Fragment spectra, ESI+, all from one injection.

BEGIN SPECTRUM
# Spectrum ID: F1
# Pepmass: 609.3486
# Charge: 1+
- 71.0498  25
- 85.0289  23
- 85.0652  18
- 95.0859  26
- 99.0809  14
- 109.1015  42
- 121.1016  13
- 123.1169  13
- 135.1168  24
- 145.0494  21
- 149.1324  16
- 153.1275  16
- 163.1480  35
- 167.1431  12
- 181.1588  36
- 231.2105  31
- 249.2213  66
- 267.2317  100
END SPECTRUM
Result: Composition C29H53O13+; not identified further. Confidence 0.96. Retention time: 5.5 min.
Assigned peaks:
  267.2317 C17H31O2+
  249.2213 C17H29O+
  231.2105 C17H27+
  181.1588 C12H21O+
  167.1431 C11H19O+
  163.1480 C12H19+
  153.1275 C10H17O+
  149.1324 C11H17+
  145.0494 C6H9O4+
  135.1168 C10H15+
  123.1169 C9H15+
  121.1016 C9H13+
  109.1015 C8H13+
  99.0809 C6H11O+
  95.0859 C7H11+
  85.0652 C5H9O+
  85.0289 C4H5O2+
  71.0498 C4H7O+

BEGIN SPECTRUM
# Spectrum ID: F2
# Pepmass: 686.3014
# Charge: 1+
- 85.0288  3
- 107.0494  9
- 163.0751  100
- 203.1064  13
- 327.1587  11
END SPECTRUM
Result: C32H48NO15+; most likely C32H44O15 as [M+NH4]+. No structure assigned. Confidence 0.99. Retention time: 5.6 min.
Candidates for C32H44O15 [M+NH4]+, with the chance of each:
  CC=Cc1ccc(OC(C)C(OC2OC(CO)C(O)C(O)C2O)c2ccc(OC3OC(CO)C(O)C(O)C3O)c(OC)c2)c(OC)c1 (in silico): 0.10
  other: 0.90
Assigned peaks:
  327.1587 C20H23O4+
  203.1064 C13H15O2+
  163.0751 C10H11O2+
  107.0494 C7H7O+

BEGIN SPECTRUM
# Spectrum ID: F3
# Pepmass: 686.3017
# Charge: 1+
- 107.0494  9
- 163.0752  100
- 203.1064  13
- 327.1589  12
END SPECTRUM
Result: C32H48NO15+; most likely C32H44O15 as [M+NH4]+. No structure assigned. Confidence 0.99. Retention time: 5.6 min.
Candidates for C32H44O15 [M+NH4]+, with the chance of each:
  CC=Cc1ccc(OC(C)C(OC2OC(CO)C(O)C(O)C2O)c2ccc(OC3OC(CO)C(O)C(O)C3O)c(OC)c2)c(OC)c1 (in silico): 0.10
  other: 0.90
Assigned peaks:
  327.1589 C20H23O4+
  203.1064 C13H15O2+
  163.0752 C10H11O2+
  107.0494 C7H7O+

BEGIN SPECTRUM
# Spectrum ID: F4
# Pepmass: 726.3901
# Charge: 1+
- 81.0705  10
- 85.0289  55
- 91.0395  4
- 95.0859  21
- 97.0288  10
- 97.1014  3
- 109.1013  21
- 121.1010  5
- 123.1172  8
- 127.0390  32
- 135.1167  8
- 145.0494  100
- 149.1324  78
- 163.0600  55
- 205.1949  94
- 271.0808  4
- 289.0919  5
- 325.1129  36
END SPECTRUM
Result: C33H60NO16+; most likely C33H56O16 as [M+NH4]+. No structure assigned. Likely class: Prenol lipids. Confidence 0.98. Retention time: 5.6 min.
Assigned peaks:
  325.1129 C12H21O10+
  289.0919 C12H17O8+
  271.0808 C12H15O7+
  205.1949 C15H25+
  163.0600 C6H11O5+
  149.1324 C11H17+
  145.0494 C6H9O4+
  135.1167 C10H15+
  127.0390 C6H7O3+
  123.1172 C9H15+
  121.1010 C9H13+
  109.1013 C8H13+
  97.0288 C5H5O2+
  95.0859 C7H11+
  85.0289 C4H5O2+
  81.0705 C6H9+

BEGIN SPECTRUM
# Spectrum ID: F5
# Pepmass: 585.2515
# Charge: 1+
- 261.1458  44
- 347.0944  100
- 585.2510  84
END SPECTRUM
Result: C26H42NaO13+; most likely C26H42O13 as [M+Na]+. No structure assigned. Confidence 0.99. Retention time: 5.6 min.
Assigned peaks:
  585.2510 precursor
  347.0944 C12H20NaO10+
  261.1458 C14H22NaO3+

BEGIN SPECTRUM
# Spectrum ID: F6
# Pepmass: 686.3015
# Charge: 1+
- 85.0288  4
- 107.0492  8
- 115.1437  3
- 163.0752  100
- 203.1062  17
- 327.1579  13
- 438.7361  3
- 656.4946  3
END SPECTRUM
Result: C32H48NO15+; most likely C32H44O15 as [M+NH4]+. No structure assigned. Confidence 0.99. Retention time: 5.6 min.
Candidates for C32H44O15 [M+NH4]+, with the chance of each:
  CC=Cc1ccc(OC(C)C(OC2OC(CO)C(O)C(O)C2O)c2ccc(OC3OC(CO)C(O)C(O)C3O)c(OC)c2)c(OC)c1 (in silico): 0.10
  other: 0.90
Assigned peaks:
  203.1062 C13H15O2+
  163.0752 C10H11O2+
  107.0492 C7H7O+

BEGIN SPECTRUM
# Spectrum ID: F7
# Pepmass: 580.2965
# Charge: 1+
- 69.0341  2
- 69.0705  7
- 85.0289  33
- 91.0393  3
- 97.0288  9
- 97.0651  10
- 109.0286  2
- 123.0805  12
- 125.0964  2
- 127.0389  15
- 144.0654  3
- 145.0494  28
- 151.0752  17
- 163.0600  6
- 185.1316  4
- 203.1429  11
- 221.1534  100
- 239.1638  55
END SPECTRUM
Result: C26H46NO13+; most likely C26H42O13 as [M+NH4]+. No structure assigned. Confidence 0.99. Retention time: 5.6 min.
Assigned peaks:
  239.1638 C14H23O3+
  221.1534 C14H21O2+
  203.1429 C14H19O+
  163.0600 C6H11O5+
  151.0752 C9H11O2+
  145.0494 C6H9O4+
  127.0389 C6H7O3+
  123.0805 C8H11O+
  97.0651 C6H9O+
  97.0288 C5H5O2+
  85.0289 C4H5O2+
  69.0705 C5H9+

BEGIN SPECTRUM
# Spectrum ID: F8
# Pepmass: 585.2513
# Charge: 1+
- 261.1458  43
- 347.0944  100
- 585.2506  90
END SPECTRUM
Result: C26H42NaO13+; most likely C26H42O13 as [M+Na]+. No structure assigned. Confidence 0.99. Retention time: 5.6 min.
Assigned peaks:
  585.2506 precursor
  347.0944 C12H20NaO10+
  261.1458 C14H22NaO3+

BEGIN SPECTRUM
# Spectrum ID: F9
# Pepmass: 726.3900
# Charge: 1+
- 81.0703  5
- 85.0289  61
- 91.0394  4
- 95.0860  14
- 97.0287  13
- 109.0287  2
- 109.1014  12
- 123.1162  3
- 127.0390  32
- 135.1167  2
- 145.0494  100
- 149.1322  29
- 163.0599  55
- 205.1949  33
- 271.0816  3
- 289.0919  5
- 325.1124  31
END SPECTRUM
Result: C33H60NO16+; most likely C33H56O16 as [M+NH4]+. No structure assigned. Confidence 0.98. Retention time: 5.6 min.
Assigned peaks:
  325.1124 C12H21O10+
  289.0919 C12H17O8+
  205.1949 C15H25+
  163.0599 C6H11O5+
  149.1322 C11H17+
  145.0494 C6H9O4+
  127.0390 C6H7O3+
  109.1014 C8H13+
  97.0287 C5H5O2+
  95.0860 C7H11+
  85.0289 C4H5O2+
  81.0703 C6H9+

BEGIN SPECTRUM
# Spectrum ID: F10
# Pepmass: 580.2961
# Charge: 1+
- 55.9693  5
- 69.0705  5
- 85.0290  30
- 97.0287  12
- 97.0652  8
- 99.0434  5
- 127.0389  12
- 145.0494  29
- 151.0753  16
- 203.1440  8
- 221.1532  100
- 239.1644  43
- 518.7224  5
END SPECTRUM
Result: C26H46NO13+; most likely C26H42O13 as [M+NH4]+. No structure assigned. Confidence 0.99. Retention time: 5.6 min.
Assigned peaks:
  239.1644 C14H23O3+
  221.1532 C14H21O2+
  203.1440 C14H19O+
  151.0753 C9H11O2+
  145.0494 C6H9O4+
  127.0389 C6H7O3+
  99.0434 C5H7O2+
  97.0652 C6H9O+
  97.0287 C5H5O2+
  85.0290 C4H5O2+
  69.0705 C5H9+

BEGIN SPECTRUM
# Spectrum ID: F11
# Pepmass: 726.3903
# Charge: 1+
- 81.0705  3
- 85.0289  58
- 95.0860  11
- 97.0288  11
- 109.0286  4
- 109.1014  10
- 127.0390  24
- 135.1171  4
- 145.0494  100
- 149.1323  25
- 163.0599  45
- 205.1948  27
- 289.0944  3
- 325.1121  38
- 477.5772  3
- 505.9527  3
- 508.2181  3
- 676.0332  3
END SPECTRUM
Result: C33H60NO16+; most likely C33H56O16 as [M+NH4]+. No structure assigned. Likely class: Prenol lipids. Confidence 0.98. Retention time: 5.6 min.
Assigned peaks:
  325.1121 C12H21O10+
  205.1948 C15H25+
  163.0599 C6H11O5+
  149.1323 C11H17+
  145.0494 C6H9O4+
  127.0390 C6H7O3+
  109.1014 C8H13+
  97.0288 C5H5O2+
  95.0860 C7H11+
  85.0289 C4H5O2+

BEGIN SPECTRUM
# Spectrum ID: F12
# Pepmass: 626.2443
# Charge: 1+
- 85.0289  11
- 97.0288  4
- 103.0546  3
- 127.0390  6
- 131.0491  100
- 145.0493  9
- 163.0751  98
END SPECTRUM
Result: C29H40NO14+; most likely C29H36O14 as [M+NH4]+. No structure assigned. Confidence 0.93. Retention time: 5.6 min.
Assigned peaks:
  163.0751 C10H11O2+
  145.0493 C6H9O4+
  131.0491 C9H7O+
  127.0390 C6H7O3+
  97.0288 C5H5O2+
  85.0289 C4H5O2+

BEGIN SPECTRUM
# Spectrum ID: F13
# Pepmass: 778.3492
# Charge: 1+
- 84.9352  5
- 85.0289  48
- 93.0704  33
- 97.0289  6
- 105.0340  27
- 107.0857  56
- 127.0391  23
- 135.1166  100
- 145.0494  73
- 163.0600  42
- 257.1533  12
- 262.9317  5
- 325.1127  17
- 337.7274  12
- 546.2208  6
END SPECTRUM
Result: C35H56NO18+; most likely C35H52O18 as [M+NH4]+. No structure assigned. Confidence 0.95. Retention time: 5.7 min.
Assigned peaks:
  325.1127 C12H21O10+
  257.1533 C17H21O2+
  163.0600 C6H11O5+
  145.0494 C6H9O4+
  135.1166 C10H15+
  127.0391 C6H7O3+
  107.0857 C8H11+
  105.0340 C7H5O+
  97.0289 C5H5O2+
  93.0704 C7H9+
  85.0289 C4H5O2+

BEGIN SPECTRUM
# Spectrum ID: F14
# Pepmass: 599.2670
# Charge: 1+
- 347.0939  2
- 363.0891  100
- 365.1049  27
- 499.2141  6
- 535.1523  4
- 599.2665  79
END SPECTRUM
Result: C27H44NaO13+; most likely C27H44O13 as [M+Na]+. No structure assigned. Confidence 0.99. Retention time: 5.7 min.
Assigned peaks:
  599.2665 precursor
  499.2141 C22H36NaO11+
  365.1049 C12H22NaO11+
  363.0891 C12H20NaO11+

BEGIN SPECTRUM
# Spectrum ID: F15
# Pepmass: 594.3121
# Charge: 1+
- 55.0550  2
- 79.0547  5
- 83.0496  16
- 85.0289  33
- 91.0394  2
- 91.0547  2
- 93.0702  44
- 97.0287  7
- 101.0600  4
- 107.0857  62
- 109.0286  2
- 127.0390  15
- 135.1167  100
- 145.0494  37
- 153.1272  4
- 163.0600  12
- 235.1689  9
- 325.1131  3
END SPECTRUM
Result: C27H48NO13+; most likely C27H44O13 as [M+NH4]+. No structure assigned. Confidence 0.98. Retention time: 5.7 min.
Assigned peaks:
  235.1689 C15H23O2+
  163.0600 C6H11O5+
  145.0494 C6H9O4+
  135.1167 C10H15+
  127.0390 C6H7O3+
  107.0857 C8H11+
  97.0287 C5H5O2+
  93.0702 C7H9+
  85.0289 C4H5O2+
  83.0496 C5H7O+
  79.0547 C6H7+

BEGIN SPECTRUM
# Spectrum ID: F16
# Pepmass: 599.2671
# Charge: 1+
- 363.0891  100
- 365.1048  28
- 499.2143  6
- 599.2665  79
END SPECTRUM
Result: C27H44NaO13+; most likely C27H44O13 as [M+Na]+. No structure assigned. Confidence 0.99. Retention time: 5.7 min.
Assigned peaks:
  599.2665 precursor
  499.2143 C22H36NaO11+
  365.1048 C12H22NaO11+
  363.0891 C12H20NaO11+

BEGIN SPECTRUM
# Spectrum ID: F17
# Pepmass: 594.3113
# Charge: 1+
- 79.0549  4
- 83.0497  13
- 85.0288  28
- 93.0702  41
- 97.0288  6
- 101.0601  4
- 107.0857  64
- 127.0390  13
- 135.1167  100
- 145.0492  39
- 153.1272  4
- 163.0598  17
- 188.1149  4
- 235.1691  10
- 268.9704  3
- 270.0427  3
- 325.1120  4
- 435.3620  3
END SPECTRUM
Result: C27H48NO13+; most likely C27H44O13 as [M+NH4]+. No structure assigned. Confidence 0.98. Retention time: 5.7 min.
Assigned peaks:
  325.1120 C12H21O10+
  235.1691 C15H23O2+
  163.0598 C6H11O5+
  145.0492 C6H9O4+
  135.1167 C10H15+
  127.0390 C6H7O3+
  107.0857 C8H11+
  97.0288 C5H5O2+
  93.0702 C7H9+
  85.0288 C4H5O2+
  83.0497 C5H7O+

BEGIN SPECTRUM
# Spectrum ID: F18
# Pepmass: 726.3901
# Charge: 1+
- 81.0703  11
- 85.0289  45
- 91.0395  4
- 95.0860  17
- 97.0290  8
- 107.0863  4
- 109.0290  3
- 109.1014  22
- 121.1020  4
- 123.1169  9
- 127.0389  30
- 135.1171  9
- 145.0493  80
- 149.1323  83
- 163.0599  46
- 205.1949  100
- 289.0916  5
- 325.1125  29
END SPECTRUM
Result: C33H60NO16+; most likely C33H56O16 as [M+NH4]+. No structure assigned. Likely class: Prenol lipids. Confidence 0.98. Retention time: 5.7 min.
Assigned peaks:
  325.1125 C12H21O10+
  289.0916 C12H17O8+
  205.1949 C15H25+
  163.0599 C6H11O5+
  149.1323 C11H17+
  145.0493 C6H9O4+
  135.1171 C10H15+
  127.0389 C6H7O3+
  123.1169 C9H15+
  121.1020 C9H13+
  109.1014 C8H13+
  107.0863 C8H11+
  97.0290 C5H5O2+
  95.0860 C7H11+
  91.0395 C3H7O3+
  85.0289 C4H5O2+
  81.0703 C6H9+

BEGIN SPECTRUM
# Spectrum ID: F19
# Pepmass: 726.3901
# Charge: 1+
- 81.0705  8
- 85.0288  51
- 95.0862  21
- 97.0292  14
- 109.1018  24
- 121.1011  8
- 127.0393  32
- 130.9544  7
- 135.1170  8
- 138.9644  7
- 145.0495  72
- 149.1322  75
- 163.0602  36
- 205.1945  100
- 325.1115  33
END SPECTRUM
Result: C33H60NO16+; most likely C33H56O16 as [M+NH4]+. No structure assigned. Likely class: Prenol lipids. Confidence 0.98. Retention time: 5.8 min.
Assigned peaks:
  205.1945 C15H25+
  163.0602 C6H11O5+
  149.1322 C11H17+
  145.0495 C6H9O4+
  135.1170 C10H15+
  127.0393 C6H7O3+
  121.1011 C9H13+
  109.1018 C8H13+
  97.0292 C5H5O2+
  95.0862 C7H11+
  85.0288 C4H5O2+
  81.0705 C6H9+

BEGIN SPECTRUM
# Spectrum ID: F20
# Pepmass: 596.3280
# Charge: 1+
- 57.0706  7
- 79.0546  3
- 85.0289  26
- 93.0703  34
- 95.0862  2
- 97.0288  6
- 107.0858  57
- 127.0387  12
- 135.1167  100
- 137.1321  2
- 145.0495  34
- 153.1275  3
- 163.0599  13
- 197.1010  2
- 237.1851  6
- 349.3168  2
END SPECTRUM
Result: C27H50NO13+; most likely C27H46O13 as [M+NH4]+. No structure assigned. Confidence 0.98. Retention time: 5.8 min.
Assigned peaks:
  237.1851 C15H25O2+
  163.0599 C6H11O5+
  145.0495 C6H9O4+
  135.1167 C10H15+
  127.0387 C6H7O3+
  107.0858 C8H11+
  97.0288 C5H5O2+
  93.0703 C7H9+
  85.0289 C4H5O2+
  57.0706 C4H9+

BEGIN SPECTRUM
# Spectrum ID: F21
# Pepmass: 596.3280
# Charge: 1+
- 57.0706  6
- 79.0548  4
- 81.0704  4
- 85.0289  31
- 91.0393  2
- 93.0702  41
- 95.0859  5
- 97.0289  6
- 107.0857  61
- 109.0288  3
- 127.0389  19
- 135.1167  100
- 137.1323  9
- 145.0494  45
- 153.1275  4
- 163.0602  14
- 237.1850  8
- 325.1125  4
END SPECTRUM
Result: C27H50NO13+; most likely C27H46O13 as [M+NH4]+. No structure assigned. Confidence 0.98. Retention time: 5.8 min.
Assigned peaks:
  237.1850 C15H25O2+
  163.0602 C6H11O5+
  145.0494 C6H9O4+
  137.1323 C10H17+
  135.1167 C10H15+
  127.0389 C6H7O3+
  107.0857 C8H11+
  97.0289 C5H5O2+
  95.0859 C7H11+
  93.0702 C7H9+
  85.0289 C4H5O2+
  81.0704 C6H9+
  57.0706 C4H9+

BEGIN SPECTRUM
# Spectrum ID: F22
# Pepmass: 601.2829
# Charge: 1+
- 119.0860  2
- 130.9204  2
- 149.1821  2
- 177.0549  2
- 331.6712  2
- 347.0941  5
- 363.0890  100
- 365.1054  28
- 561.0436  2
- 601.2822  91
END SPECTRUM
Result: C27H46NaO13+; most likely C27H46O13 as [M+Na]+. No structure assigned. Confidence 0.99. Retention time: 5.8 min.
Assigned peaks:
  601.2822 precursor
  365.1054 C12H22NaO11+
  363.0890 C12H20NaO11+
  347.0941 C12H20NaO10+

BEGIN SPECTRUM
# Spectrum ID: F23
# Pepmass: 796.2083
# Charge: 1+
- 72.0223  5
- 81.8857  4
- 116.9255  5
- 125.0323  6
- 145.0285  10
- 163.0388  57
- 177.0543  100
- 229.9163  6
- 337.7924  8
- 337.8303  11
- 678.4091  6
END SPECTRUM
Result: Composition C38H38NO18+; not identified further. Likely class: Carboxylic acids and derivatives. Confidence 0.93. Retention time: 5.8 min.
Assigned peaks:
  177.0543 C10H9O3+
  163.0388 C9H7O3+
  145.0285 C9H5O2+

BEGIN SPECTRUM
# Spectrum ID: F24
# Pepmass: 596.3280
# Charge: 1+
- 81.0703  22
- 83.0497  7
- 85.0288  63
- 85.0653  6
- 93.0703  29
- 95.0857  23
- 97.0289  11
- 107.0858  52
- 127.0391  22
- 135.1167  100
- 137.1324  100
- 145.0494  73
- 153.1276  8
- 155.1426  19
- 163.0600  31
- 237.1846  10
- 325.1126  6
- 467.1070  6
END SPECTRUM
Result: C27H50NO13+; most likely C27H46O13 as [M+NH4]+. No structure assigned. Confidence 0.98. Retention time: 5.8 min.
Assigned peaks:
  325.1126 C12H21O10+
  237.1846 C15H25O2+
  163.0600 C6H11O5+
  155.1426 C10H19O+
  153.1276 C10H17O+
  145.0494 C6H9O4+
  137.1324 C10H17+
  135.1167 C10H15+
  127.0391 C6H7O3+
  107.0858 C8H11+
  97.0289 C5H5O2+
  95.0857 C7H11+
  93.0703 C7H9+
  85.0653 C5H9O+
  85.0288 C4H5O2+
  83.0497 C5H7O+
  81.0703 C6H9+

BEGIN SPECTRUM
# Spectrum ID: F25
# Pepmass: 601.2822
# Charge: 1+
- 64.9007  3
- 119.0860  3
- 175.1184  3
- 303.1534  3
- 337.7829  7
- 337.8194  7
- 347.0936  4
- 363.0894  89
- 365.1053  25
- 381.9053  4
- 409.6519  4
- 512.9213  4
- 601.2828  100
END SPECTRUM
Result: C27H46NaO13+; most likely C27H46O13 as [M+Na]+. No structure assigned. Confidence 0.97. Retention time: 5.8 min.
Assigned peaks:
  601.2828 precursor
  365.1053 C12H22NaO11+
  363.0894 C12H20NaO11+

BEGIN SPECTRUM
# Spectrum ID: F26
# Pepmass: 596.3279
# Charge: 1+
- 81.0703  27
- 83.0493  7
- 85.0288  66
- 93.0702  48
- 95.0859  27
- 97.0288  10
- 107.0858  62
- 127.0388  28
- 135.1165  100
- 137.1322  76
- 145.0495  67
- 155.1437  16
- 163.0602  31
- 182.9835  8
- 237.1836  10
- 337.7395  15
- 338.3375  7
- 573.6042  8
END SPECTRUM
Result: C27H50NO13+; most likely C27H46O13 as [M+NH4]+. No structure assigned. Confidence 0.98. Retention time: 5.8 min.
Assigned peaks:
  163.0602 C6H11O5+
  155.1437 C10H19O+
  145.0495 C6H9O4+
  137.1322 C10H17+
  135.1165 C10H15+
  127.0388 C6H7O3+
  107.0858 C8H11+
  97.0288 C5H5O2+
  95.0859 C7H11+
  93.0702 C7H9+
  85.0288 C4H5O2+
  83.0493 C5H7O+
  81.0703 C6H9+

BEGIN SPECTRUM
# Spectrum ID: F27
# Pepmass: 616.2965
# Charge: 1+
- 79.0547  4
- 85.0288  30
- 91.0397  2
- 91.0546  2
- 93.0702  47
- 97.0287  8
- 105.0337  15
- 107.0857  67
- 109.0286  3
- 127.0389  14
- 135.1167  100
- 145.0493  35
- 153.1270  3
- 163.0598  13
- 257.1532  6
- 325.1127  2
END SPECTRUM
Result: C29H46NO13+; most likely C29H42O13 as [M+NH4]+. No structure assigned. Likely class: Prenol lipids. Confidence 0.99. Retention time: 5.9 min.
Assigned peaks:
  257.1532 C17H21O2+
  163.0598 C6H11O5+
  145.0493 C6H9O4+
  135.1167 C10H15+
  127.0389 C6H7O3+
  107.0857 C8H11+
  105.0337 C7H5O+
  97.0287 C5H5O2+
  93.0702 C7H9+
  85.0288 C4H5O2+
  79.0547 C6H7+

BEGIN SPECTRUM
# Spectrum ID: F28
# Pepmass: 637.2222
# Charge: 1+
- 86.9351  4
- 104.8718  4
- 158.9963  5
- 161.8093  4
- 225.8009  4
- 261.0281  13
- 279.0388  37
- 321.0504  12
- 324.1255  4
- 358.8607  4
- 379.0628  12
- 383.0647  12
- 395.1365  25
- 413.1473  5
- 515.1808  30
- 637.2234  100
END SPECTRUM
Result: Unknown. Retention time: 5.9 min.

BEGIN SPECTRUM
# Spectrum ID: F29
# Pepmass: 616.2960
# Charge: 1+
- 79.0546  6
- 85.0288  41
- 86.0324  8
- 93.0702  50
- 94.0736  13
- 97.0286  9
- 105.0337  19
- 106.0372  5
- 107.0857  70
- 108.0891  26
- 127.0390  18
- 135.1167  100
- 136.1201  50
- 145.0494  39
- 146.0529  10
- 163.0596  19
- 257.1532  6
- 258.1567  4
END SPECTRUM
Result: C29H46NO13+; most likely C29H42O13 as [M+NH4]+. No structure assigned. Likely class: Prenol lipids. Confidence 0.96. Retention time: 5.9 min.
Assigned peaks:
  257.1532 C17H21O2+
  163.0596 C6H11O5+
  145.0494 C6H9O4+
  135.1167 C10H15+
  127.0390 C6H7O3+
  107.0857 C8H11+
  105.0337 C7H5O+
  97.0286 C5H5O2+
  93.0702 C7H9+
  85.0288 C4H5O2+
  79.0546 C6H7+

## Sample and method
Species: Gardenia jasminoides
Instrument: Orbitrap Fusion
Material: flower
Setting: botanical garden, adult live plants
Dataset: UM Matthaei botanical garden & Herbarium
